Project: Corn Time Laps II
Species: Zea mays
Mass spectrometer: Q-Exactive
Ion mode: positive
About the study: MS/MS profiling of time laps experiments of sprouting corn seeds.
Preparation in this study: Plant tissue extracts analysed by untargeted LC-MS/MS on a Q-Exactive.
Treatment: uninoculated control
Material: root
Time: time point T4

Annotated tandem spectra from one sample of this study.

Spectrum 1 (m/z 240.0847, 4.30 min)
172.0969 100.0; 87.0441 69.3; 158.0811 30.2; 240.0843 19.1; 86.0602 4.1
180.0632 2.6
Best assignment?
Likely formula C9H15NO5 ([M+Na]+, ion C9H15NNaO5+). Another ion of the same compound would help confirm this. Confidence 0.92.
Peak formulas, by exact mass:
  240.0843: precursor
  172.0969: C8H14NO3+ (CHNaO2 lost)
  158.0811: C7H12NO3+ (C2H3NaO2 lost)
  87.0441: C4H7O2+
  86.0602: C4H8NO+

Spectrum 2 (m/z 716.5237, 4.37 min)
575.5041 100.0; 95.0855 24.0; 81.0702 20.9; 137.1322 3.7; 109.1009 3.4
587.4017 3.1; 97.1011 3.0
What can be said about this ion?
[M+H]+ of PE 34:2, C39H74NO8P (rule-based lipid annotation).
Peak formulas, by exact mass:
  575.5041: C37H67O4+
  95.0855: C7H11+
  81.0702: C6H9+

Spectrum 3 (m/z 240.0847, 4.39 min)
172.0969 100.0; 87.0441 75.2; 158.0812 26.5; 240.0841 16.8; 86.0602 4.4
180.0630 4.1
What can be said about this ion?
Likely formula C9H15NO5 ([M+Na]+, ion C9H15NNaO5+). Likely class: Carboxylic acids and derivatives. Another ion of the same compound would help confirm this. Confidence 0.92.
Peak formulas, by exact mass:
  240.0841: precursor
  180.0630: C7H11NNaO3+ (C2H4O2 lost)
  172.0969: C8H14NO3+ (CHNaO2 lost)
  158.0812: C7H12NO3+ (C2H3NaO2 lost)
  87.0441: C4H7O2+
  86.0602: C4H8NO+

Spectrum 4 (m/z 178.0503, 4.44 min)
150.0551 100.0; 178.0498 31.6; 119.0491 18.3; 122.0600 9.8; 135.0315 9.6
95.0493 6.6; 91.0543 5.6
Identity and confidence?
Composition C9H8NO3+; not identified further. Confidence 1.00.
Peak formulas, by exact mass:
  178.0498: precursor
  150.0551: C8H8NO2+ (CO lost)
  122.0600: C7H8NO+ (C2O2 lost)
  119.0491: C8H7O+ (CHNO2 lost)
  95.0493: C6H7O+ (C3HNO2 lost)
  91.0543: C7H7+ (C2HNO3 lost)

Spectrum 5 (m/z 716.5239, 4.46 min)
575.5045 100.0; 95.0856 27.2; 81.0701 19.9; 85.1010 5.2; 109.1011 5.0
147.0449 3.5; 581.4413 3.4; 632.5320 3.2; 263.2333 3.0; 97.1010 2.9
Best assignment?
[M+H]+ of PE 34:2, C39H74NO8P (rule-based lipid annotation).
Peak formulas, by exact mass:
  575.5045: C37H67O4+
  109.1011: C8H13+
  95.0856: C7H11+
  85.1010: C6H13+
  81.0701: C6H9+

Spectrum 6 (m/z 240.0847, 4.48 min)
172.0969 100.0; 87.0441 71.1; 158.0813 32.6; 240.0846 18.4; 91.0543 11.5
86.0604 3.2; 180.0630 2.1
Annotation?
Likely formula C9H15NO5 ([M+Na]+, ion C9H15NNaO5+). Likely class: Carboxylic acids and derivatives. Another ion of the same compound would help confirm this. Confidence 0.92.
Peak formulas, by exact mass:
  240.0846: precursor
  172.0969: C8H14NO3+ (CHNaO2 lost)
  158.0813: C7H12NO3+ (C2H3NaO2 lost)
  91.0543: C7H7+
  87.0441: C4H7O2+

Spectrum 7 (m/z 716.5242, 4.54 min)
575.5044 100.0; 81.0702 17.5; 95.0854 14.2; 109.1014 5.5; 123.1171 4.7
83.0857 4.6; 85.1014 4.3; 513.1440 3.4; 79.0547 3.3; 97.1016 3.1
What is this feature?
PE 34:2, C39H74NO8P, [M+H]+; phosphatidylethanolamine by its class-specific fragments.
Peak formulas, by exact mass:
  575.5044: C37H67O4+
  123.1171: C9H15+
  109.1014: C8H13+
  95.0854: C7H11+
  85.1014: C6H13+
  83.0857: C6H11+
  81.0702: C6H9+

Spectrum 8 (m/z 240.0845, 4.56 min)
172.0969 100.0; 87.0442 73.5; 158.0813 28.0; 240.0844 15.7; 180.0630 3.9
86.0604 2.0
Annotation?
Likely formula C9H15NO5 ([M+Na]+, ion C9H15NNaO5+). Likely class: Carboxylic acids and derivatives. Another ion of the same compound would help confirm this. Confidence 0.92.
Peak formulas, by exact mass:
  240.0844: precursor
  172.0969: C8H14NO3+ (CHNaO2 lost)
  158.0813: C7H12NO3+ (C2H3NaO2 lost)
  87.0442: C4H7O2+

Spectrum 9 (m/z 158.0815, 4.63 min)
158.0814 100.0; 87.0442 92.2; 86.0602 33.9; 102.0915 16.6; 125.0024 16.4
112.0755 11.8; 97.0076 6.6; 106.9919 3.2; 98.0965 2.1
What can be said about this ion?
Ion formula probably C7H12NO3+. Confidence 0.76.
Peak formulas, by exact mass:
  158.0814: precursor
  112.0755: C6H10NO+ (CH2O2 lost)
  102.0915: C5H12NO+ (C2O2 lost)
  87.0442: C4H7O2+ (C3H5NO lost)
  86.0602: C4H8NO+ (C3H4O2 lost)

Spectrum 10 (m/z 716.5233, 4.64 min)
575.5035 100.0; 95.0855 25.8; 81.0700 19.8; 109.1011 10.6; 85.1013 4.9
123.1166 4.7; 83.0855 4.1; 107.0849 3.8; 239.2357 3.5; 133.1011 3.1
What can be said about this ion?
PE 34:2, C39H74NO8P, [M+H]+; phosphatidylethanolamine by its class-specific fragments.
Peak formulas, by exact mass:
  575.5035: C37H67O4+
  123.1166: C9H15+
  109.1011: C8H13+
  95.0855: C7H11+
  85.1013: C6H13+
  83.0855: C6H11+
  81.0700: C6H9+

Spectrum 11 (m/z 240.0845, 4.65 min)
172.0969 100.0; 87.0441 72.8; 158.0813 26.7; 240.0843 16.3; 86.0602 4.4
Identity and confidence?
Likely formula C9H15NO5 ([M+Na]+, ion C9H15NNaO5+). Likely class: Carboxylic acids and derivatives. Another ion of the same compound would help confirm this. Confidence 0.92.
Peak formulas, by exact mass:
  240.0843: precursor
  172.0969: C8H14NO3+ (CHNaO2 lost)
  158.0813: C7H12NO3+ (C2H3NaO2 lost)
  87.0441: C4H7O2+
  86.0602: C4H8NO+

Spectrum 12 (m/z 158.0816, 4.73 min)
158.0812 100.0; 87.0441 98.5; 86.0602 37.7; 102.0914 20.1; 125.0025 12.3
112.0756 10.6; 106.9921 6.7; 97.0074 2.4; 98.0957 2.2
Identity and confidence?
Ion formula probably C7H12NO3+. Confidence 0.76.
Peak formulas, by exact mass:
  158.0812: precursor
  112.0756: C6H10NO+ (CH2O2 lost)
  102.0914: C5H12NO+ (C2O2 lost)
  87.0441: C4H7O2+ (C3H5NO lost)
  86.0602: C4H8NO+ (C3H4O2 lost)

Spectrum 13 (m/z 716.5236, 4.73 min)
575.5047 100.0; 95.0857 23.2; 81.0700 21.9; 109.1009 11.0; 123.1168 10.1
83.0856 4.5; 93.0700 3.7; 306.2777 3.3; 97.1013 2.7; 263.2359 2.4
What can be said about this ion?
Fragments are those of a phosphatidylethanolamine. Mass fits PE 34:2, C39H74NO8P, as [M+H]+.
Peak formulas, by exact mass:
  575.5047: C37H67O4+
  123.1168: C9H15+
  109.1009: C8H13+
  95.0857: C7H11+
  83.0856: C6H11+
  81.0700: C6H9+

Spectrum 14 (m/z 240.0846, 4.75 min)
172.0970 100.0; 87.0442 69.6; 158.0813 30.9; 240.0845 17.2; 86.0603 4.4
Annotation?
Likely formula C9H15NO5 ([M+Na]+, ion C9H15NNaO5+). Likely class: Carboxylic acids and derivatives. Another ion of the same compound would help confirm this. Confidence 0.92.
Peak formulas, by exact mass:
  240.0845: precursor
  172.0970: C8H14NO3+ (CHNaO2 lost)
  158.0813: C7H12NO3+ (C2H3NaO2 lost)
  87.0442: C4H7O2+
  86.0603: C4H8NO+

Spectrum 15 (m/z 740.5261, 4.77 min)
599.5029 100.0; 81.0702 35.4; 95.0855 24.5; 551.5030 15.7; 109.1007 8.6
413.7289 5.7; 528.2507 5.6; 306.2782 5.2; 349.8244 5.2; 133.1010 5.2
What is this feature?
Level 3: PE 36:4 | C41H74NO8P | [M+H]+.
Peak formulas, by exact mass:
  599.5029: C39H67O4+
  551.5030: C35H67O4+
  306.2782: C20H36NO+
  133.1010: C10H13+
  109.1007: C8H13+
  95.0855: C7H11+
  81.0702: C6H9+

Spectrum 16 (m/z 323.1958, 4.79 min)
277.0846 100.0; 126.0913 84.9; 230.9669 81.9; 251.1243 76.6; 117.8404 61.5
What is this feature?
No annotation.

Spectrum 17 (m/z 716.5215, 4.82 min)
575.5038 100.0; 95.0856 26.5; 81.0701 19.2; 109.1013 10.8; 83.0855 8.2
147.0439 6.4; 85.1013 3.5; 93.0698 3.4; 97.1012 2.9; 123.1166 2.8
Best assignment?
PE 34:2, C39H74NO8P, [M+H]+; phosphatidylethanolamine by its class-specific fragments. Only the total of carbons and double bonds is known.
Peak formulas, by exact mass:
  575.5038: C37H67O4+
  147.0439: C9H7O2+
  109.1013: C8H13+
  95.0856: C7H11+
  83.0855: C6H11+
  81.0701: C6H9+

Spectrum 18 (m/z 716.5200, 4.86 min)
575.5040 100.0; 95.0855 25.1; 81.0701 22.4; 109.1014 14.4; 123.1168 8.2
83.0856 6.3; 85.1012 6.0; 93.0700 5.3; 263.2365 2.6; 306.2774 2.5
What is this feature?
Lipid: PE 34:2 (C39H74NO8P, [M+H]+).
Peak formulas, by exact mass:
  575.5040: C37H67O4+
  123.1168: C9H15+
  109.1014: C8H13+
  95.0855: C7H11+
  93.0700: C7H9+
  85.1012: C6H13+
  83.0856: C6H11+
  81.0701: C6H9+

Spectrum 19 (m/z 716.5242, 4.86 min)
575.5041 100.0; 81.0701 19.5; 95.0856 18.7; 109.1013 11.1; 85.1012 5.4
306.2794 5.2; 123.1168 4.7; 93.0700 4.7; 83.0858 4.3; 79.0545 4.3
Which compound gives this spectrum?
Lipid: PE 34:2 (C39H74NO8P, [M+H]+).
Peak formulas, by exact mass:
  575.5041: C37H67O4+
  306.2794: C20H36NO+
  123.1168: C9H15+
  109.1013: C8H13+
  95.0856: C7H11+
  93.0700: C7H9+
  85.1012: C6H13+
  83.0858: C6H11+
  81.0701: C6H9+
  79.0545: C6H7+

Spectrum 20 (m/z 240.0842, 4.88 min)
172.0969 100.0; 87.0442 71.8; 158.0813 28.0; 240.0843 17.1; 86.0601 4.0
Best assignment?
Likely formula C9H15NO5 ([M+Na]+, ion C9H15NNaO5+). Likely class: Carboxylic acids and derivatives. Another ion of the same compound would help confirm this. Confidence 0.92.
Peak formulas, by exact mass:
  240.0843: precursor
  172.0969: C8H14NO3+ (CHNaO2 lost)
  158.0813: C7H12NO3+ (C2H3NaO2 lost)
  87.0442: C4H7O2+
  86.0601: C4H8NO+

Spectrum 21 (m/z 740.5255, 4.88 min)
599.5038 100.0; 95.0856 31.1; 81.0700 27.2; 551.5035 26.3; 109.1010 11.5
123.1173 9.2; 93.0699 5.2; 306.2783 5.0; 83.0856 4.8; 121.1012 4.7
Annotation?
PE 36:4, C41H74NO8P, [M+H]+; phosphatidylethanolamine by its class-specific fragments.
Peak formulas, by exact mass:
  599.5038: C39H67O4+
  551.5035: C35H67O4+
  306.2783: C20H36NO+
  123.1173: C9H15+
  121.1012: C9H13+
  109.1010: C8H13+
  95.0856: C7H11+
  93.0699: C7H9+
  83.0856: C6H11+
  81.0700: C6H9+

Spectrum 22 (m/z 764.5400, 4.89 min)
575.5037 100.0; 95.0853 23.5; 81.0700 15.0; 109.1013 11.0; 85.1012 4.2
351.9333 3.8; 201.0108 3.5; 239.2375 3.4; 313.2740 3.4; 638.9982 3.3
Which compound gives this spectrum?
Level 3: PG 34:2 | C40H75O10P | [M+NH4]+.
Peak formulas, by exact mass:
  575.5037: C37H67O4+
  109.1013: C8H13+
  95.0853: C7H11+
  85.1012: C6H13+
  81.0700: C6H9+

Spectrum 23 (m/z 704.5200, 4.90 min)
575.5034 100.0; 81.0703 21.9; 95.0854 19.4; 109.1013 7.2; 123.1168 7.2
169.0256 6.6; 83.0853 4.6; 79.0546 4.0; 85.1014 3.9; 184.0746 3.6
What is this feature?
Composition C38H75NO8P+; not identified further. Likely class: Glycerophospholipids. Confidence 1.00.
Peak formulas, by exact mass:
  575.5034: C37H67O4+
  169.0256: C4H10O5P+
  123.1168: C9H15+
  109.1013: C8H13+
  95.0854: C7H11+
  83.0853: C6H11+
  81.0703: C6H9+

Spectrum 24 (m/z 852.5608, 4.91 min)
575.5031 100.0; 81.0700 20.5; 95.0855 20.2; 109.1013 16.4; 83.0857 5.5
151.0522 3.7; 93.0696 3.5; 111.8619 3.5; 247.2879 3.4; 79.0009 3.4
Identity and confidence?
Level 3: PI 34:2 | C43H79O13P | [M+NH4]+.
Peak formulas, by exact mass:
  575.5031: C37H67O4+
  109.1013: C8H13+
  95.0855: C7H11+
  83.0857: C6H11+
  81.0700: C6H9+

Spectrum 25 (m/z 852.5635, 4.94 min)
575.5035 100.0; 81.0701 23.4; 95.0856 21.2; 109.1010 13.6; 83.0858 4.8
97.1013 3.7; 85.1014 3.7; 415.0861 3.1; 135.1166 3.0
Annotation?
Lipid: PI 34:2 (C43H79O13P, [M+NH4]+).
Peak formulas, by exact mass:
  575.5035: C37H67O4+
  109.1010: C8H13+
  95.0856: C7H11+
  83.0858: C6H11+
  81.0701: C6H9+

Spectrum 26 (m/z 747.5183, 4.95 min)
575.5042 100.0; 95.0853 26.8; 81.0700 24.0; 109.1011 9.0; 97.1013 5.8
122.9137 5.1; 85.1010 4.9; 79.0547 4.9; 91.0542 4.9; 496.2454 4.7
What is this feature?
Likely formula C40H75O10P ([M+H]+, ion C40H76O10P+). Confidence 0.96.
Peak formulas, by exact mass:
  575.5042: C37H67O4+
  109.1011: C8H13+
  97.1013: C7H13+
  95.0853: C7H11+
  91.0542: C7H7+
  85.1010: C6H13+
  81.0700: C6H9+
  79.0547: C6H7+

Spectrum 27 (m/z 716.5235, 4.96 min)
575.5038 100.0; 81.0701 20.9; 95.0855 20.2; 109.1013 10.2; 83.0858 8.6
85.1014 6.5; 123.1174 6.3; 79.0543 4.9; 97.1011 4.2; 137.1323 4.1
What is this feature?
[M+H]+ of PE 34:2, C39H74NO8P (rule-based lipid annotation).
Peak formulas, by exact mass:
  575.5038: C37H67O4+
  137.1323: C10H17+
  123.1174: C9H15+
  109.1013: C8H13+
  97.1011: C7H13+
  95.0855: C7H11+
  85.1014: C6H13+
  83.0858: C6H11+
  81.0701: C6H9+
  79.0543: C6H7+

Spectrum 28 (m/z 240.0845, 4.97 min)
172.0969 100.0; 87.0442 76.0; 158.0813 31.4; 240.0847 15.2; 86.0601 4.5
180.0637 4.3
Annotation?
Likely formula C9H15NO5 ([M+Na]+, ion C9H15NNaO5+). Likely class: Carboxylic acids and derivatives. Another ion of the same compound would help confirm this. Confidence 0.92.
Peak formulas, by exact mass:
  240.0847: precursor
  180.0637: C7H11NNaO3+ (C2H4O2 lost)
  172.0969: C8H14NO3+ (CHNaO2 lost)
  158.0813: C7H12NO3+ (C2H3NaO2 lost)
  87.0442: C4H7O2+
  86.0601: C4H8NO+

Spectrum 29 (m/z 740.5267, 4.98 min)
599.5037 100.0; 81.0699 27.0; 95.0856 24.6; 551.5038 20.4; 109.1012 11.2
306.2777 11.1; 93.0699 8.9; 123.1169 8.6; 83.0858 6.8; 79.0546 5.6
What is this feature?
PE 36:4, C41H74NO8P, [M+H]+; phosphatidylethanolamine by its class-specific fragments. Sum composition; the individual chains are not resolved.
Peak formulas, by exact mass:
  599.5037: C39H67O4+
  551.5038: C35H67O4+
  123.1169: C9H15+
  109.1012: C8H13+
  95.0856: C7H11+
  93.0699: C7H9+
  83.0858: C6H11+
  81.0699: C6H9+
  79.0546: C6H7+

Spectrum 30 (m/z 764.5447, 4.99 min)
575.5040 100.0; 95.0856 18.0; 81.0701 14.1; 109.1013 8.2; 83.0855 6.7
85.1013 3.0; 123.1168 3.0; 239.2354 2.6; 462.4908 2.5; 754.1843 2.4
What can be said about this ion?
[M+NH4]+ of PG 34:2, C40H75O10P (rule-based lipid annotation).
Peak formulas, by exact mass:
  575.5040: C37H67O4+
  109.1013: C8H13+
  95.0856: C7H11+
  83.0855: C6H11+
  81.0701: C6H9+

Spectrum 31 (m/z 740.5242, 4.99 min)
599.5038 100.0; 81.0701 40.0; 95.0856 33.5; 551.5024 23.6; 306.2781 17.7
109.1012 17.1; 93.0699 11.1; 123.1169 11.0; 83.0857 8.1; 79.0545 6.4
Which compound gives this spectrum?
PE 36:4, C41H74NO8P, [M+H]+; phosphatidylethanolamine by its class-specific fragments.
Peak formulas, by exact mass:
  599.5038: C39H67O4+
  551.5024: C35H67O4+
  306.2781: C20H36NO+
  123.1169: C9H15+
  109.1012: C8H13+
  95.0856: C7H11+
  93.0699: C7H9+
  83.0857: C6H11+
  81.0701: C6H9+
  79.0545: C6H7+

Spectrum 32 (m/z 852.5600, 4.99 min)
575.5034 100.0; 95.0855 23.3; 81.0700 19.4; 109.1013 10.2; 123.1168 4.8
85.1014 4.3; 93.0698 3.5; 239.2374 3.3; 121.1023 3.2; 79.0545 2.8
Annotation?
Lipid: PI 34:2 (C43H79O13P, [M+NH4]+).
Peak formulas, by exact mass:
  575.5034: C37H67O4+
  123.1168: C9H15+
  109.1013: C8H13+
  95.0855: C7H11+
  85.1014: C6H13+
  81.0700: C6H9+

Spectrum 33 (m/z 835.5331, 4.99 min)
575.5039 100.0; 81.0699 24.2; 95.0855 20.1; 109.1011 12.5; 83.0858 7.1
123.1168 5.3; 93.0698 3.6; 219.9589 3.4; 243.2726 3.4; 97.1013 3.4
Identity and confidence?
Likely formula C43H79O13P ([M+H]+, ion C43H80O13P+). Likely class: Glycerophospholipids. Confidence 0.99.
Peak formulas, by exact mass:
  575.5039: C37H67O4+
  123.1168: C9H15+
  109.1011: C8H13+
  95.0855: C7H11+
  83.0858: C6H11+
  81.0699: C6H9+

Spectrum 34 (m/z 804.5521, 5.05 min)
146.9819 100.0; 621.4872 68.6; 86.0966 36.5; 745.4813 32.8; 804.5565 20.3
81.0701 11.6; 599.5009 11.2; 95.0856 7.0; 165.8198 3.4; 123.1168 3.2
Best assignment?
Likely formula C44H80NO8P ([M+Na]+, ion C44H80NNaO8P+). Likely class: Glycerophospholipids. Confidence 0.96.
Peak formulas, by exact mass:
  804.5565: precursor
  745.4813: C41H71NaO8P+ (C3H9N lost)
  146.9819: C2H5NaO4P+
  95.0856: C7H11+
  86.0966: C5H12N+
  81.0701: C6H9+

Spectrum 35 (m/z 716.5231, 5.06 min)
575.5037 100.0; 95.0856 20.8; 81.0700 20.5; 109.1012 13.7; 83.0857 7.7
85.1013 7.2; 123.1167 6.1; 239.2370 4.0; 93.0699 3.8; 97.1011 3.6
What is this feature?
Lipid: PE 34:2 (C39H74NO8P, [M+H]+).
Peak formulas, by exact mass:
  575.5037: C37H67O4+
  123.1167: C9H15+
  109.1012: C8H13+
  95.0856: C7H11+
  85.1013: C6H13+
  83.0857: C6H11+
  81.0700: C6H9+

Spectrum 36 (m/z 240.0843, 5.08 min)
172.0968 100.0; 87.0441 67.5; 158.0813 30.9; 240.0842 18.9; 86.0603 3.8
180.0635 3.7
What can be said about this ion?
Likely formula C9H15NO5 ([M+Na]+, ion C9H15NNaO5+). Likely class: Carboxylic acids and derivatives. Another ion of the same compound would help confirm this. Confidence 0.92.
Peak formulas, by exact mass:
  240.0842: precursor
  172.0968: C8H14NO3+ (CHNaO2 lost)
  158.0813: C7H12NO3+ (C2H3NaO2 lost)
  87.0441: C4H7O2+

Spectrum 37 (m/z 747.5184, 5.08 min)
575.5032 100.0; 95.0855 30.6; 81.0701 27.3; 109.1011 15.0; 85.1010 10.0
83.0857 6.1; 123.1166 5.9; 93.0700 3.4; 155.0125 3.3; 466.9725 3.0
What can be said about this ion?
Likely formula C40H75O10P ([M+H]+, ion C40H76O10P+). Likely class: Glycerophospholipids. Confidence 0.97.
Peak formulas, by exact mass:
  575.5032: C37H67O4+
  123.1166: C9H15+
  109.1011: C8H13+
  95.0855: C7H11+
  85.1010: C6H13+
  83.0857: C6H11+
  81.0701: C6H9+

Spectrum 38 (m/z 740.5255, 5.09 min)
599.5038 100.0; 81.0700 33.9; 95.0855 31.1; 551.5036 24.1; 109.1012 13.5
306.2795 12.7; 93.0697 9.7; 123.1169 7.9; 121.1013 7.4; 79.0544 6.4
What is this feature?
Level 3: PE 36:4 | C41H74NO8P | [M+H]+.
Peak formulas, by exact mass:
  599.5038: C39H67O4+
  551.5036: C35H67O4+
  306.2795: C20H36NO+
  123.1169: C9H15+
  121.1013: C9H13+
  109.1012: C8H13+
  95.0855: C7H11+
  93.0697: C7H9+
  81.0700: C6H9+
  79.0544: C6H7+
